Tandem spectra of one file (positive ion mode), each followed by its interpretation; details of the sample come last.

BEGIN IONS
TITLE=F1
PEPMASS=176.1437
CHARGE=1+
176.1434 100 precursor
160.1120 1 C11H14N+ loss of CH4
159.0549 1
158.0951 1
149.1076 1
149.0709 2
148.0762 1
134.0967 1 C9H12N+ loss of C3H6
128.9510 2
121.0761 2
109.0760 2
105.0701 20 C8H9+ loss of C4H9N
95.0603 1
84.0811 5 C5H10N+ loss of C7H8
END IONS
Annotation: Composition C12H18N+; not identified further. (p = 1.00). Elutes at 105 s.

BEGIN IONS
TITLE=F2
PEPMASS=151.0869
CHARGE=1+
136.0760 77
130.0177 20
124.0764 26 C7H10NO+ loss of HCN
112.0760 25 C6H10NO+ loss of C2HN
111.0920 71
111.0807 45 C7H11O+ loss of CN2
108.0810 100 C7H10N+ loss of HNCO
97.0649 18 C6H9O+ loss of C2H2N2
93.0698 18 C7H9+ loss of CH2N2O
86.0601 41 C4H8NO+ loss of C4H3N
84.0808 28 C5H10N+ loss of C3HNO
80.0497 16 C5H6N+ loss of C3H5NO
70.0652 16 C4H8N+ loss of C4H3NO
59.0735 16
END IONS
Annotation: Composition C8H11N2O+; not identified further. (p = 0.97). Elutes at 106 s.
Chance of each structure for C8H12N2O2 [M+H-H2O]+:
  Hexamethylene diisocyanate, O=C=NCCCCCCN=C=O (0.13)
  something else (0.87)

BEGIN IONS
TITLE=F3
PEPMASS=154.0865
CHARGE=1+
154.0865 44 precursor
136.0761 100 C8H10NO+ loss of H2O
126.0916 17 C7H12NO+ loss of CO
112.0760 14 C6H10NO+ loss of C2H2O
111.0918 41
111.0808 23 C7H11O+ loss of HNCO
108.0810 81 C7H10N+ loss of CH2O2
97.0648 22 C6H9O+ loss of C2H3NO
95.0493 17 C6H7O+ loss of C2H5NO
94.0651 12 C6H8N+ loss of C2H4O2
93.0701 19 C7H9+ loss of CH3NO2
86.0602 61 C4H8NO+ loss of C4H4O
84.0809 28 C5H10N+ loss of C3H2O2
70.0653 11 C4H8N+ loss of C4H4O2
END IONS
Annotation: Composition C8H12NO2+; not identified further. (p = 0.98). Elutes at 107 s.

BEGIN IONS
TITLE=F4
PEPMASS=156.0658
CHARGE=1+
156.0658 12 precursor
139.0587 3
138.0912 4
138.0554 100 C7H8NO2+ loss of H2O
125.0601 15
124.0763 2
110.0972 5
110.0603 7 C6H8NO+ loss of CH2O2
99.0445 3
97.0651 6 C6H9O+ loss of CHNO2
96.0446 18 C5H6NO+ loss of C2H4O2
95.0856 4
93.0575 6
86.0965 3
END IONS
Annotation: Likely formula C7H9NO3 ([M+H]+, ion C7H10NO3+). (p = 0.96). Elutes at 107 s.
Chance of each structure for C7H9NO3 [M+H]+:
  3-(5-oxo-1,2-dihydropyrrol-4-yl)propanoic acid, O=C(O)CCC1=CCNC1=O (0.21)
  3-(5-methyl-1,3-oxazol-4-yl)propanoic acid, Cc1ocnc1CCC(=O)O (0.05)
  something else (0.74)

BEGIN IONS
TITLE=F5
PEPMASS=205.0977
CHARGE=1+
205.0965 38 precursor
188.1069 8
188.0710 67 C11H10NO2+ loss of NH3
187.0868 8 C11H11N2O+ loss of H2O
186.0555 5
169.0860 21
162.0912 5 C10H12NO+ loss of HNCO
160.0758 10 C10H10NO+ loss of CH3NO
158.0604 6 C10H8NO+ loss of CH5NO
146.0603 6 C9H8NO+ loss of C2H5NO
123.0807 9 C8H11O+ loss of C3H2N2O
118.0654 100 C8H8N+ loss of C3H5NO2
109.0652 39 C7H9O+ loss of C4H4N2O
70.0656 6 C4H8N+
END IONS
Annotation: Composition C11H13N2O2+; not identified further. (p = 1.00). Elutes at 108 s.

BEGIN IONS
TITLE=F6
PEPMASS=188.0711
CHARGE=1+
188.0704 11 precursor
160.0757 3
153.0911 6
146.0603 6 C9H8NO+ loss of C2H2O
143.1182 3
125.0964 8
119.0687 4
118.0654 100 C8H8N+ loss of C3H2O2
111.0806 10
109.0649 4
83.0858 2
70.0654 12
END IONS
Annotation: Composition C11H10NO2+; not identified further. (p = 0.93). Elutes at 108 s.

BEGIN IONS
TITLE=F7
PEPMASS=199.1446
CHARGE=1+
199.1447 14 precursor
182.1178 12 C10H16NO2+ loss of NH3
182.0641 6
181.1339 14 C10H17N2O+ loss of H2O
154.1231 7 C9H16NO+ loss of CH3NO
148.9774 5
130.9671 7
129.1026 7 C6H13N2O+ loss of C4H6O
115.0869 100 C5H11N2O+ loss of C5H8O
100.0758 6 C5H10NO+ loss of C5H9NO
98.0602 26 C5H8NO+
86.0965 10 C5H12N+
85.0648 13 C5H9O+
57.0705 15 C4H9+
END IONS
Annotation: Composition C10H19N2O2+; not identified further. (p = 0.98). Elutes at 109 s.

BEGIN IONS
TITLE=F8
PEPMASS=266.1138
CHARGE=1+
248.1040 4 C12H14N3O3+ loss of H2O
221.1286 5
220.1086 4 C11H14N3O2+ loss of CH2O2
173.0926 24 C7H13N2O3+ loss of C5H3NO
163.0754 4
152.0704 4
151.0504 23 C7H7N2O2+
127.0869 4 C6H11N2O+
124.0763 5 C7H10NO+
123.0560 13 C6H7N2O+
116.0710 100 C5H10NO2+
94.0289 26 C5H4NO+
80.0497 7 C5H6N+
70.0655 29 C4H8N+
END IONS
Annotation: Likely formula C12H15N3O4 ([M+H]+, ion C12H16N3O4+). Likely class: Carboxylic acids and derivatives. (p = 0.97). Elutes at 110 s.
Chance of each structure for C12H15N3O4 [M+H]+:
  O=C(NCC(=O)N1CCCC1C(=O)O)c1ccc[nH]1 (in silico) (0.21)
  something else (0.79)

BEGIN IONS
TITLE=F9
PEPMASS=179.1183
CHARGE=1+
179.1183 100 precursor
161.1079 5 C10H13N2+ loss of H2O
161.0706 5
160.0758 4
151.0869 5 C8H11N2O+ loss of C2H4
138.0915 4 C8H12NO+ loss of C2H3N
134.0606 4 C8H8NO+ loss of C2H7N
123.0553 8 C6H7N2O+ loss of C4H8
121.0650 10 C8H9O+ loss of C2H6N2
111.0915 4 C6H11N2+ loss of C4H4O
105.0336 4 C7H5O+ loss of C3H10N2
94.0653 4 C6H8N+ loss of C4H7NO
85.0763 8 C4H9N2+ loss of C6H6O
70.0655 3 C4H8N+
END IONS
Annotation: Composition C10H15N2O+; not identified further. (p = 0.98). Elutes at 111 s.

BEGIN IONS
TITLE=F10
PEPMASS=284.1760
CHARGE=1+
284.1764 5 precursor
258.1685 25
257.1652 69 C16H21N2O+ loss of HCN
190.1197 4
189.1142 26
188.1075 47 C12H14NO+ loss of C5H8N2
175.0999 4
131.0820 5
110.0797 12
109.0763 100 C6H9N2+
86.0967 2
70.0655 26 C4H8N+
END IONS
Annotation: Composition C17H22N3O+; not identified further. (p = 0.96). Elutes at 111 s.

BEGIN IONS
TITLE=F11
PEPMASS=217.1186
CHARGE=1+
200.1208 4
199.1236 9
199.0858 3
186.0921 4
172.1123 3
171.1129 3
147.0919 3
143.1183 8 C7H15N2O+ loss of C2H2O3
132.1021 13 C6H14NO2+ loss of C3H3NO2
97.0649 4 C6H9O+
86.0966 100 C5H12N+
84.0811 15 C5H10N+
83.0606 3
70.0655 8 C4H8N+
END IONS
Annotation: Likely formula C9H16N2O4 ([M+H]+, ion C9H17N2O4+). Likely class: Carboxylic acids and derivatives. (p = 0.97). Elutes at 113 s.
Chance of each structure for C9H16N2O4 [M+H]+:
  2-[(2-formamidoacetyl)amino]-4-methylpentanoic acid, CC(C)CC(NC(=O)CNC=O)C(=O)O (0.18)
  something else (0.82)

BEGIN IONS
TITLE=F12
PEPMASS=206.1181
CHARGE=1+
206.1171 23 precursor
190.1231 8
189.1386 5
189.1029 11
188.1073 12 C12H14NO+ loss of H2O
170.0893 4
162.0916 4 C10H12NO+ loss of C2H4O
160.1122 73 C11H14N+ loss of CH2O2
132.0811 8 C9H10N+ loss of C3H6O2
119.0495 20 C8H7O+ loss of C4H9NO
109.0761 5
91.0546 14 C7H7+
70.0655 100 C4H8N+
68.0500 4 C4H6N+
END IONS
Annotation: Composition C12H16NO2+; not identified further. (p = 1.00). Elutes at 113 s.

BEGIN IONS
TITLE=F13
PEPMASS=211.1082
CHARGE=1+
211.1102 20 precursor
193.1339 32
193.0978 32 C10H13N2O2+ loss of H2O
176.0710 39 C10H10NO2+ loss of H2O + NH3
166.0866 93 C9H12NO2+ loss of CH3NO
165.1022 17 C9H13N2O+ loss of CH2O2
152.0705 14 C8H10NO2+ loss of C2H5NO
149.0602 100 C9H9O2+ loss of CH6N2O
148.0761 31 C9H10NO+ loss of CH5NO2
124.0757 10 C7H10NO+ loss of C3H5NO2
105.0699 18 C8H9+
105.0338 44 C7H5O+
72.0810 10 C4H10N+
70.0657 27 C4H8N+
END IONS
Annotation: Composition C10H15N2O3+; not identified further. (p = 0.96). Elutes at 114 s.

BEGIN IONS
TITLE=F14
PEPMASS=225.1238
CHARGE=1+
209.1292 23
196.0968 16 C10H14NO3+ loss of CH3N
181.1344 51 C10H17N2O+ loss of CO2
168.1018 20 C9H14NO2+ loss of C2H3NO
153.1389 19 C9H17N2+ loss of C2O3
124.0757 18 C7H10NO+
123.0806 33 C8H11O+
121.1011 16 C9H13+
113.0711 25 C5H9N2O+
109.0648 19 C7H9O+
86.0966 100 C5H12N+
86.0602 36 C4H8NO+
84.0809 19 C5H10N+
70.0655 53 C4H8N+
END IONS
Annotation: Composition C11H17N2O3+; not identified further. (p = 0.99). Elutes at 115 s.

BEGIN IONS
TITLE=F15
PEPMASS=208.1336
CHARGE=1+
192.1381 10
192.1025 8 C11H14NO2+ loss of CH4
191.1537 10
191.1176 25
191.0823 9
190.1232 10 C12H16NO+ loss of H2O
177.1387 7
165.1026 10
163.1232 10
163.0865 18
150.0912 9 C9H12NO+ loss of C3H6O
112.0760 15 C6H10NO+ loss of C6H8O
109.0763 40
70.0655 100 C4H8N+
END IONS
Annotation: Composition C12H18NO2+; not identified further. (p = 0.99). Elutes at 115 s.

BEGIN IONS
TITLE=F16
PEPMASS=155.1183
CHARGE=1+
155.1172 7 precursor
138.0919 6 C8H12NO+ loss of NH3
136.0761 5
128.1073 15 C7H14NO+ loss of HCN
109.0649 3
97.0649 5 C6H9O+ loss of C2H6N2
95.0858 7 C7H11+ loss of CH4N2O
95.0488 3
86.0964 2
86.0602 2
84.0809 4 C5H10N+ loss of C3H5NO
70.0656 2
67.0547 2
58.0657 100 C3H8N+ loss of C5H7NO
END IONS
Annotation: Composition C8H15N2O+; not identified further. (p = 1.00). Elutes at 116 s.

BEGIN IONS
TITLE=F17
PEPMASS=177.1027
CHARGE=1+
177.1024 100 precursor
160.1119 5
160.0756 10 C10H10NO+ loss of NH3
159.0917 3 C10H11N2+ loss of H2O
159.0555 3
150.0914 2 C9H12NO+ loss of HCN
149.1077 5 C9H13N2+ loss of CO
148.0758 5 C9H10NO+ loss of CH3N
135.0555 4 C7H7N2O+ loss of C3H6
132.0811 3 C9H10N+ loss of CH3NO
128.9511 2
120.0810 8 C8H10N+ loss of C2H3NO
96.0445 8 C5H6NO+ loss of C5H7N
82.0652 2 C5H8N+ loss of C5H5NO
END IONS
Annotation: Composition C10H13N2O+; not identified further. (p = 0.98). Elutes at 118 s.

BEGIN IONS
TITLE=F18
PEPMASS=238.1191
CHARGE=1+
238.1183 100 precursor
221.1284 6
196.1091 8 C9H14N3O2+ loss of C2H2O
193.1337 8
178.0983 13 C9H12N3O+ loss of C2H4O2
163.0751 7 C10H11O2+ loss of CH5N3O
149.0603 8 C9H9O2+ loss of C2H7N3O
141.0661 11 C6H9N2O2+ loss of C5H7NO
140.0704 5 C7H10NO2+ loss of C4H6N2O
125.0709 6 C6H9N2O+
105.0339 11 C7H5O+
98.0602 10 C5H8NO+
70.0655 51 C4H8N+
68.0497 5 C4H6N+
END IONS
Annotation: Composition C11H16N3O3+; not identified further. (p = 0.97). Elutes at 119 s.

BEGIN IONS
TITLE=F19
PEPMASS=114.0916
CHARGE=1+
114.0917 100 precursor
97.0650 77 C6H9O+ loss of NH3
96.0808 5 C6H10N+ loss of H2O
86.0603 5 C4H8NO+ loss of C2H4
79.0544 5 C6H7+ loss of H2O + NH3
72.9375 14
72.0811 30 C4H10N+ loss of C2H2O
71.0859 5 C5H11+ loss of HNCO
70.0655 5 C4H8N+ loss of C2H4O
69.0703 19 C5H9+ loss of CH3NO
68.0499 3 C4H6N+ loss of C2H6O
58.0658 2
57.0340 2
55.0548 9 C4H7+ loss of C2H5NO
END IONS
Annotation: Likely formula C6H11NO ([M+H]+, ion C6H12NO+). (p = 0.89). Elutes at 119 s.

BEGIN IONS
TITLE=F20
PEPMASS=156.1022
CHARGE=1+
156.1021 100 precursor
138.0914 16 C8H12NO+ loss of H2O
128.1077 16 C7H14NO+ loss of CO
127.1232 15
125.0602 53 C7H9O2+ loss of CH5N
124.0759 35 C7H10NO+ loss of CH4O
111.0804 17 C7H11O+ loss of CH3NO
111.0445 17 C6H7O2+ loss of C2H7N
97.0650 44 C6H9O+ loss of C2H5NO
95.0856 20 C7H11+ loss of CH3NO2
86.0966 90 C5H12N+ loss of C3H2O2
85.0649 15 C5H9O+ loss of C3H5NO
70.0655 90 C4H8N+ loss of C4H6O2
58.0656 20 C3H8N+ loss of C5H6O2
END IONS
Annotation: Composition C8H14NO2+; not identified further. (p = 1.00). Elutes at 120 s.

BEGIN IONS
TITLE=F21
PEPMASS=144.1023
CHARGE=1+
144.1023 9 precursor
112.0759 58 C6H10NO+ loss of CH4O
85.0647 2
84.9599 18
84.0810 100 C5H10N+ loss of C2H4O2
84.0448 3
67.0546 4 C5H7+ loss of C2H7NO2
61.0288 2
56.0501 8 C3H6N+ loss of C4H8O2
END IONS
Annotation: Composition C7H14NO2+; not identified further. (p = 0.99). Elutes at 121 s.

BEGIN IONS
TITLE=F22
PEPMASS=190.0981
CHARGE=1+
190.0980 100 precursor
173.1076 1
173.0709 3 C10H9N2O+ loss of NH3
172.0748 1
163.0869 2 C9H11N2O+ loss of HCN
162.1028 1 C9H12N3+ loss of CO
147.0919 1 C9H11N2+ loss of HNCO
147.0787 1
129.0926 1
127.0756 1
122.0712 1 C6H8N3+ loss of C4H4O
107.0606 1 C6H7N2+ loss of C4H5NO
97.0399 1 C4H5N2O+ loss of C6H7N
70.0655 8 C4H8N+
END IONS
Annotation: Tentative composition C10H12N3O+. (p = 0.72). Elutes at 121 s.

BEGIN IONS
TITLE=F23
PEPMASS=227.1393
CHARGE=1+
227.1395 55 precursor
209.1293 10 C11H17N2O2+ loss of H2O
199.1445 7 C10H19N2O2+ loss of CO
182.1371 11
181.1339 43 C10H17N2O+ loss of CH2O2
154.1423 7
153.1390 34 C9H17N2+ loss of C2H2O3
123.0807 5 C8H11O+
87.0998 11
87.0635 6
86.0966 100 C5H12N+
86.0602 65 C4H8NO+
70.0655 41 C4H8N+
68.0499 28 C4H6N+
END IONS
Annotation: Likely formula C11H18N2O3 ([M+H]+, ion C11H19N2O3+). Likely class: Carboxylic acids and derivatives. (p = 0.98). Elutes at 122 s.
Chance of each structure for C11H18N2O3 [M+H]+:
  CC(C)CC1NC(=O)C2C(O)CCN2C1=O (0.29)
  CC(C)CC1N=C(O)C2CCC(O)N2C1=O (0.15)
  cyclo(L-Leu-L-4-Hyp), CC(C)CC1NC(=O)C2CC(O)CN2C1=O (0.14)
  CCC(C)C1NC(=O)C2C(O)CCN2C1=O (0.05)
  cyclo(2-Hydroxy-Pro-Leu), CC(C)CC1NC(=O)C2(O)CCCN2C1=O (0.05)
  something else (0.32)

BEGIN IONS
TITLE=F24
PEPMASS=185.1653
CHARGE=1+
185.1653 49 precursor
168.1386 63 C10H18NO+ loss of NH3
168.1022 11
167.0901 6
166.0858 8
158.0601 14
140.1076 5 C8H14NO+ loss of C2H7N
139.0860 4
138.0913 6
109.0648 10
100.0756 4
86.0965 17 C5H12N+ loss of C5H9NO
84.9599 5
70.0655 100 C4H8N+
END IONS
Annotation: Composition C10H21N2O+; not identified further. (p = 0.97). Elutes at 125 s.

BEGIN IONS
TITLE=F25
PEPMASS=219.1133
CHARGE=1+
219.1122 100 precursor
203.0819 10 C11H11N2O2+ loss of CH4
202.1219 25
202.0861 11 C12H12NO2+ loss of NH3
201.1392 11
201.1024 36 C12H13N2O+ loss of H2O
188.0706 31 C11H10NO2+ loss of CH5N
174.0912 13 C11H12NO+ loss of CH3NO
160.0760 10 C10H10NO+ loss of C2H5NO
150.1030 23
120.0815 9 C8H10N+ loss of C4H5NO2
118.0654 31 C8H8N+
82.0653 10 C5H8N+
70.0655 46 C4H8N+
END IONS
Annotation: Likely formula C12H14N2O2 ([M+H]+, ion C12H15N2O2+). (p = 0.82). Elutes at 125 s.

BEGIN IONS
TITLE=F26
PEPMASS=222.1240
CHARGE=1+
222.1262 27 precursor
205.1341 18
204.1376 13
204.1168 12
179.1184 7 C10H15N2O+ loss of HNCO
177.1032 6 C10H13N2O+ loss of CH3NO
155.0817 30 C7H11N2O2+ loss of C4H5N
129.1026 100 C6H13N2O+ loss of C5H3NO
126.0553 9 C6H8NO2+ loss of C5H8N2
123.0919 8 C7H11N2+ loss of C4H5NO2
120.0808 11 C8H10N+
94.0288 7 C5H4NO+
84.0810 16 C5H10N+
70.0655 14 C4H8N+
END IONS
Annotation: Likely formula C11H15N3O2 ([M+H]+, ion C11H16N3O2+). (p = 0.93). Elutes at 127 s.

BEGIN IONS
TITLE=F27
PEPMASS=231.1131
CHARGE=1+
231.1118 63 precursor
215.1185 4
215.0897 9
214.0863 100 C13H12NO2+ loss of NH3
213.1016 13
204.1498 8
202.0867 4 C12H12NO2+ loss of CH3N
200.1077 5
188.1060 4
186.0917 6 C12H12NO+ loss of CH3NO
155.0701 3
123.0812 6 C8H11O+
120.0812 4 C8H10N+
70.0655 10 C4H8N+
END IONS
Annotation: Composition C13H15N2O2+; not identified further. (p = 1.00). Elutes at 131 s.

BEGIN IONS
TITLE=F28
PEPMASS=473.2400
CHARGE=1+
376.1861 9
279.1336 14 C14H19N2O4+
261.1240 27 C14H17N2O3+
233.1289 49 C13H17N2O2+
195.1131 12 C10H15N2O2+
167.1181 9 C9H15N2O+
136.0762 56 C8H10NO+
127.0869 9 C6H11N2O+
126.0553 22 C6H8NO2+
116.0708 28 C5H10NO2+
98.0601 20 C5H8NO+
86.0967 12 C5H12N+
86.0602 12 C4H8NO+
70.0655 100 C4H8N+
END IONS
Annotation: Likely formula C24H32N4O6 ([M+H]+, ion C24H33N4O6+). Likely class: Polypeptides. (p = 1.00). Elutes at 132 s.
Chance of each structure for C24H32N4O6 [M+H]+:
  O=C(O)C1CCCN1C(=O)C(Cc1ccc(O)cc1)NC(=O)C1CCCN1C(=O)C1CCCN1 (in silico) (0.13)
  something else (0.87)

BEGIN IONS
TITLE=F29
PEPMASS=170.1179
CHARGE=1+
170.1175 100 precursor
153.0914 15 C9H13O2+ loss of NH3
152.1072 63 C9H14NO+ loss of H2O
152.0711 15
127.0762 18 C7H11O2+ loss of C2H5N
125.0965 30 C8H13O+ loss of CH3NO
123.0807 40 C8H11O+ loss of CH5NO
111.0806 38 C7H11O+ loss of C2H5NO
111.0442 38 C6H7O2+ loss of C3H9N
110.0602 14 C6H8NO+ loss of C3H8O
109.0651 98 C7H9O+ loss of C2H7NO
107.0855 14 C8H11+ loss of CH5NO2
86.0964 14 C5H12N+ loss of C4H4O2
81.0702 40 C6H9+ loss of C3H7NO2
END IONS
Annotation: Composition C9H16NO2+; not identified further. (p = 1.00). Elutes at 133 s.

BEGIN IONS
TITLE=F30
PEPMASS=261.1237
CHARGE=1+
261.1222 33 precursor
233.1287 9 C13H17N2O2+ loss of CO
216.1214 9
215.1180 21 C13H15N2O+ loss of CH2O2
187.1234 19 C12H15N2+ loss of C2H2O3
169.0861 45 C9H13O3+ loss of C5H4N2
123.0806 7 C8H11O+
121.0844 15
120.0810 100 C8H10N+
109.0650 16 C7H9O+
101.0598 24 C5H9O2+
86.0602 48 C4H8NO+
70.0655 18 C4H8N+
68.0499 25 C4H6N+
END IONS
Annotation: Composition C14H17N2O3+; not identified further. Likely class: Carboxylic acids and derivatives. (p = 1.00). Elutes at 133 s.

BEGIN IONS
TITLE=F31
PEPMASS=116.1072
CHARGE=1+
116.1072 100 precursor
100.0759 7 C5H10NO+ loss of CH4
98.0965 2 C6H12N+ loss of H2O
97.0647 6
81.0701 21 C6H9+ loss of H2O + NH3
74.0604 31 C3H8NO+ loss of C3H6
72.0811 2 C4H10N+ loss of C2H4O
71.0858 3 C5H11+ loss of CH3NO
70.0655 3 C4H8N+ loss of C2H6O
69.0703 3 C5H9+ loss of CH5NO
60.0449 2 C2H6NO+ loss of C4H8
57.0704 17 C4H9+ loss of C2H5NO
57.0341 6 C3H5O+ loss of C3H9N
55.0549 2 C4H7+ loss of C2H7NO
END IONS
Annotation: Composition C6H14NO+; not identified further. (p = 1.00). Elutes at 133 s.

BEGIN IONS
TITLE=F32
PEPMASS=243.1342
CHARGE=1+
198.1309 3
197.1290 37 C10H17N2O2+ loss of CH2O2
152.1071 2 C9H14NO+ loss of C2H5NO3
141.0666 10
132.1021 67 C6H14NO2+
129.0661 7 C5H9N2O2+
98.0599 2 C5H8NO+
97.0650 4
87.1001 3
86.0966 100 C5H12N+
86.0603 4
84.0446 61 C4H6NO+
72.0810 2 C4H10N+
70.0655 2 C4H8N+
END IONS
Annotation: Level 3: related to the [M+H]+ ion of Pyroglutamylvaline, CC(C)C(NC(=O)C1CCC(=O)N1)C(=O)O, with +CH2 (+14.0157 Da). Likely C11H18N2O4, observed as [M+H]+. Most simply one more CH2 (methylated form or homolog), position undetermined. The scaffold is a hypothesis. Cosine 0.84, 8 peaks. Elutes at 136 s.

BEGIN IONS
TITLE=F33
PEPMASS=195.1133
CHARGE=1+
195.1130 90 precursor
178.1224 45
178.0868 73 C10H12NO2+ loss of NH3
177.1395 27
177.1029 33 C10H13N2O+ loss of H2O
167.1181 58 C9H15N2O+ loss of CO
153.1022 38 C8H13N2O+ loss of C2H2O
150.0916 100 C9H12NO+ loss of CH3NO
149.0715 22 C8H9N2O+ loss of C2H6O
136.0760 34 C8H10NO+ loss of C2H5NO
135.0446 21 C8H7O2+ loss of C2H8N2
109.0765 49 C6H9N2+ loss of C4H6O2
84.0809 75 C5H10N+
70.0655 53 C4H8N+
END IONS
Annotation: Composition C10H15N2O2+; not identified further. (p = 0.92). Elutes at 139 s.

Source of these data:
Source: Homo sapiens
Mass spectrometer: Q Exactive
Study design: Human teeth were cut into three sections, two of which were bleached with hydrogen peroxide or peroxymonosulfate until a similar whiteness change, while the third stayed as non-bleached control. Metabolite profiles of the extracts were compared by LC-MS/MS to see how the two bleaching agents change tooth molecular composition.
Treatment: hydrogen peroxide bleaching
Method: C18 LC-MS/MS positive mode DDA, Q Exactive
Material: tooth crown (enamel and dentin)
Title: phase 3 300 human teeth samples
MassIVE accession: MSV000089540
